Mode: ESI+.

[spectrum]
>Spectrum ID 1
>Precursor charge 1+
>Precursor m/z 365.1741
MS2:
272.1315;1000 <C13H22NO3S+ loss of C2H7NO3>
347.1633;989 <C15H27N2O5S+ loss of H2O>
226.1440;526 <C12H20NO3+>
151.1118;395 <C10H15O+>
81.0700;363 <C6H9+>
244.1366;351 <C12H22NO2S+>
228.1595;334 <C12H22NO3+>
153.1274;329 <C10H17O+>
284.1315;316 <C14H22NO3S+ loss of CH7NO3>
123.1168;298 <C9H15+>
155.0889;276 <C9H15S+>
330.1371;244 <C15H24NO5S+ loss of H2O + NH3>
365.1701;230 <C15H29N2O6S+ (precursor)>
76.0396;216 <C2H6NO2+>
120.0114;210 <C3H6NO2S+>
258.1159;210 <C12H20NO3S+>
220.0275;194 <C7H10NO5S+>
133.1012;183 <C10H13+>
132.0114;149 <C4H6NO2S+>
95.0491;147 <C6H7O+>
109.1012;138 <C8H13+>
226.1253;137 <C12H20NOS+>
198.1489;134 <C11H20NO2+>
174.0220;131 <C6H8NO3S+>
93.0699;120 <C7H9+>
157.1044;108 <C9H17S+>
148.0062;106 <C4H6NO3S+>
183.0838;106 <C10H15OS+>
198.1310;105 <C11H20NS+>
121.1012;95 <C9H13+>
107.0855;94 <C8H11+>
79.0544;87 <C6H7+>
109.0648;71 <C7H9O+>
88.0394;69 <C3H6NO2+>
301.1581;68 <C14H25N2O3S+ loss of CH2O2 + H2O>
140.1434;63 <C9H18N+>
Assignment: Likely formula C15H28N2O6S ([M+H]+, ion C15H29N2O6S+). (p = 0.83). RT 336 s.

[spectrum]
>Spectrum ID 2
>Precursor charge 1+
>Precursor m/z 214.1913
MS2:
214.1914;1000 <C11H24N3O+ (precursor)>
154.1591;140 <C10H20N+ loss of CH4N2O>
196.1808;110 <C11H22N3+ loss of H2O>
85.0761;65 <C4H9N2+>
167.1544;30 <C10H19N2+ loss of CH5NO>
114.0550;29
196.1331;25
179.1543;24 <C11H19N2+ loss of H2O + NH3>
95.0855;19 <C7H11+>
155.1430;16 <C10H19O+ loss of CH5N3>
109.1012;14 <C8H13+>
179.1067;14
152.1435;13 <C10H18N+ loss of CH6N2O>
197.1173;13
112.0870;13 <C5H10N3+>
81.0701;9 <C6H9+>
169.1698;7 <C10H21N2+ loss of CH3NO>
83.0857;7 <C6H11+>
116.0706;6
86.0601;6 <C4H8NO+>
107.0854;6 <C8H11+>
137.0961;5
Assignment: Likely formula C11H23N3O ([M+H]+, ion C11H24N3O+). (p = 0.86). RT 309 s.

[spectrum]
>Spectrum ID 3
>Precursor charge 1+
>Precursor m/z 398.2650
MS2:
130.0863;1000 <C6H12NO2+>
295.2018;552 <C16H27N2O3+>
398.2666;421 <C20H36N3O5+ (precursor)>
323.1967;397 <C17H27N2O4+ loss of C3H9NO>
184.1332;397 <C10H18NO2+>
184.0970;339 <C9H14NO3+>
215.1393;322 <C10H19N2O3+>
278.1752;310 <C16H24NO3+>
140.0707;244 <C7H10NO2+>
112.0757;235 <C6H10NO+>
363.1444;229
380.2544;224 <C20H34N3O4+ loss of H2O>
317.1389;148
381.1552;143
335.1494;128
363.1818;116
345.1707;115
94.0652;114 <C6H8N+>
345.1333;113
277.1914;83 <C16H25N2O2+>
299.1283;76
317.1755;73
197.1292;67 <C10H17N2O2+>
271.1332;66
289.1438;60
159.1136;59 <C7H15N2O2+>
299.1644;57
303.1233;55
243.1380;55
327.1599;54
313.2122;53 <C16H29N2O4+ loss of C4H7NO>
95.0492;50 <C6H7O+>
86.0601;45 <C4H8NO+>
257.1176;45
229.1225;44
381.1928;42
Assignment: Tentative composition C20H36N3O5+. (p = 0.52). RT 339 s.

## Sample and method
Source given for the study: environmental samples
MS platform: Q Exactive
Study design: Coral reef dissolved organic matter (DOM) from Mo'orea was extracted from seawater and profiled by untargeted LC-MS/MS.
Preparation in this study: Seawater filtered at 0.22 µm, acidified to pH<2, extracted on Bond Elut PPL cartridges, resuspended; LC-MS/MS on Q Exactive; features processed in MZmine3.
Method: Q Exactive LC-MS/MS, PPL extract
Setting: coral reef, Mo'orea
Material: seawater DOM (PPL extract)
Project: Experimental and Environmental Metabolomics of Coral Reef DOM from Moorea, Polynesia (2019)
